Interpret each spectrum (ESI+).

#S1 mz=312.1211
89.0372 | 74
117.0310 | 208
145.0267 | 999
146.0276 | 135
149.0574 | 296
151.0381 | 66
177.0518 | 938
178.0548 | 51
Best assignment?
Composition C18H18NO4+; not identified further. RT 3.9 min.
Peaks: m/z 177.0518 C10H9O3+ | m/z 151.0381 C8H7O3+ | m/z 149.0574 C9H9O2+ | m/z 145.0267 C9H5O2+ | m/z 117.0310 C8H5O+ | m/z 89.0372 C7H5+

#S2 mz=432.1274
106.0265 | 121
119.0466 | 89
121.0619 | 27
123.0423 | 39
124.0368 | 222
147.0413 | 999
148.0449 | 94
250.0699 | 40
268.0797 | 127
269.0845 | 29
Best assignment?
C21H22NO9+; most likely C21H21NO9 as [M+H]+. No structure assigned. RT 3.9 min.
Peaks: m/z 268.0797 C12H14NO6+ | m/z 250.0699 C12H12NO5+ | m/z 147.0413 C9H7O2+ | m/z 124.0368 C6H6NO2+ | m/z 119.0466 C8H7O+ | m/z 106.0265 C6H4NO+
Structure candidates for C21H21NO9 [M+H]+, most likely first: O=C(C=Cc1ccc(O)cc1)OC1OC(COC(=O)c2cccnc2)C(O)C(O)C1O (in silico) (15%) | O=C(C=Cc1ccc(O)cc1)OCC1OC(OC(=O)c2cccnc2)C(O)C(O)C1O (in silico) (4%) | other (81%)

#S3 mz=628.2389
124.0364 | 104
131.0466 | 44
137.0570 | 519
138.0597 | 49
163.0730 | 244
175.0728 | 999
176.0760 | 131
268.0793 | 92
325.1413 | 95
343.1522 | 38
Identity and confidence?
Composition C32H38NO12+; not identified further. RT 3.9 min.
Peaks: m/z 325.1413 C20H21O4+ | m/z 268.0793 C12H14NO6+ | m/z 175.0728 C11H11O2+ | m/z 163.0730 C10H11O2+ | m/z 137.0570 C8H9O2+ | m/z 131.0466 C9H7O+

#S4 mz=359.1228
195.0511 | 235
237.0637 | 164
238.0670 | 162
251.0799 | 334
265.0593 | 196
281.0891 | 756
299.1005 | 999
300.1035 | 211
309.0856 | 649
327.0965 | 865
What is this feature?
C18H19N2O6+; most likely C18H18N2O6 as [M+H]+. No structure assigned. RT 4.1 min.
Peaks: m/z 327.0965 C17H15N2O5+ loss of CH4O | m/z 309.0856 C17H13N2O4+ loss of CH6O2 | m/z 299.1005 C16H15N2O4+ loss of C2H4O2 | m/z 281.0891 C16H13N2O3+ loss of C2H6O3 | m/z 265.0593 C15H9N2O3+ loss of C3H10O3 | m/z 251.0799 C15H11N2O2+ | m/z 238.0670 C11H12NO5+ | m/z 237.0637 C14H9N2O2+

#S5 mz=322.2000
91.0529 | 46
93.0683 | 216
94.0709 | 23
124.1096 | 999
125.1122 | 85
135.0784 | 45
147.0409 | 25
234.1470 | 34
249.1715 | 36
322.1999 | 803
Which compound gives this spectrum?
C18H28NO4+; most likely C18H27NO4 as [M+H]+. No structure assigned. RT 4.1 min.
Peaks: m/z 322.1999 C18H28NO4+ (precursor) | m/z 135.0784 C9H11O+ | m/z 124.1096 C8H14N+ | m/z 93.0683 C7H9+ | m/z 91.0529 C7H7+

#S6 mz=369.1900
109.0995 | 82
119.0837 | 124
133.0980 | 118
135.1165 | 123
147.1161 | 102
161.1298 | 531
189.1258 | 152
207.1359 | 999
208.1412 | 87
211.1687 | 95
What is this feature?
C19H29O7+; most likely C19H28O7 as [M+H]+. No structure assigned. RT 4.1 min.
Peaks: m/z 211.1687 C13H23O2+ | m/z 207.1359 C13H19O2+ | m/z 189.1258 C13H17O+ | m/z 161.1298 C12H17+ | m/z 147.1161 C11H15+ | m/z 135.1165 C10H15+ | m/z 119.0837 C9H11+ | m/z 109.0995 C8H13+

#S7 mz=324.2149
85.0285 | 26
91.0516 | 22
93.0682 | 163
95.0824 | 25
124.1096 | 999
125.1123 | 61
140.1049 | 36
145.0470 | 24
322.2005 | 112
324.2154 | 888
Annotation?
C18H30NO4+; most likely C18H29NO4 as [M+H]+. No structure assigned. RT 4.1 min.
Peaks: m/z 324.2154 C18H30NO4+ (precursor) | m/z 124.1096 C8H14N+ | m/z 93.0682 C7H9+
Structure candidates for C18H29NO4 [M+H]+, most likely first: CN1C2CCC1CC(OC(=O)C1C(O)C(O)C3CC1C3(C)C)C2 (24%) | other (76%)

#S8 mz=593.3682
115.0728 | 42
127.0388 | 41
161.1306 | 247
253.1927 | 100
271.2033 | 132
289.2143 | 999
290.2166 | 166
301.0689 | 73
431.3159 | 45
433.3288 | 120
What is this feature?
Composition C33H53O9+; not identified further. RT 4.2 min.
Peaks: m/z 433.3288 C27H45O4+ | m/z 301.0689 C16H13O6+ | m/z 289.2143 C19H29O2+ | m/z 271.2033 C19H27O+ | m/z 253.1927 C19H25+ | m/z 161.1306 C12H17+ | m/z 127.0388 C6H7O3+ | m/z 115.0728 C6H11O2+

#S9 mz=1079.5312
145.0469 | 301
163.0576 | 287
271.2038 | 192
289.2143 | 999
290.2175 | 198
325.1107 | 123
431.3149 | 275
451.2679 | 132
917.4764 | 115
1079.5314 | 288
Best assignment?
Composition C51H83O24+; not identified further. RT 4.2 min.
Peaks: m/z 451.2679 C25H39O7+ | m/z 431.3149 C27H43O4+ | m/z 325.1107 C12H21O10+ | m/z 289.2143 C19H29O2+ | m/z 271.2038 C19H27O+ | m/z 163.0576 C6H11O5+ | m/z 145.0469 C6H9O4+
Structure candidates for C51H84O25 [M+H-H2O]+, most likely first: C=C(CCC1(O)OC2CC3C4CCC5CC(OC6OC(CO)C(OC7OC(CO)C(O)C(O)C7OC7OC(CO)C(O)C(O)C7O)C(O)C6O)C(O)CC5(C)C4CCC3(C)C2C1C)COC1OC(CO)C(O)C(O)C1O (15%) | C=C(CCC1(O)OC2CC3C4CCC5CC(OC6OC(CO)C(OC7OC(CO)C(O)C(O)C7OC7OC(CO)C(O)C(O)C7O)C(O)C6O)CCC5(C)C4CC(O)C3(C)C2C1C)COC1OC(CO)C(O)C(O)C1O (6%) | other (79%)

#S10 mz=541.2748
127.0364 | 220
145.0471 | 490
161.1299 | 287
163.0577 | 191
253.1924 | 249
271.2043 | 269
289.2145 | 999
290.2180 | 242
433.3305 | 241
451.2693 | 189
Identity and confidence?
Unassigned. RT 4.2 min.

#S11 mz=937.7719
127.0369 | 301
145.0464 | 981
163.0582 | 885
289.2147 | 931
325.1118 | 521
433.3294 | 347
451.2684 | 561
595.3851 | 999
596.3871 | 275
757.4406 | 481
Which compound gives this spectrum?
Unassigned. RT 4.2 min.

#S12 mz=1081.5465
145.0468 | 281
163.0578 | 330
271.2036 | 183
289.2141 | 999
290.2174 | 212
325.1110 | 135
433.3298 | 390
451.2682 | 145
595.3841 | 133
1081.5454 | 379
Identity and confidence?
Composition C51H85O24+; not identified further. RT 4.2 min.
Peaks: m/z 451.2682 C25H39O7+ | m/z 433.3298 C27H45O4+ | m/z 325.1110 C12H21O10+ | m/z 289.2141 C19H29O2+ | m/z 271.2036 C19H27O+ | m/z 163.0578 C6H11O5+ | m/z 145.0468 C6H9O4+

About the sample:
Source given for the study: food metagenome
Acquired on: maXis
Material: Other_vegetables_spices_mix_NFS
Method: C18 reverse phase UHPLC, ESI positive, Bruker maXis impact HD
Extract: ethanol-water (19:1)
Setting: solid material, frozen
Food category: food_source_plant
Project: GFOP - Food - Beverage - Data set 1
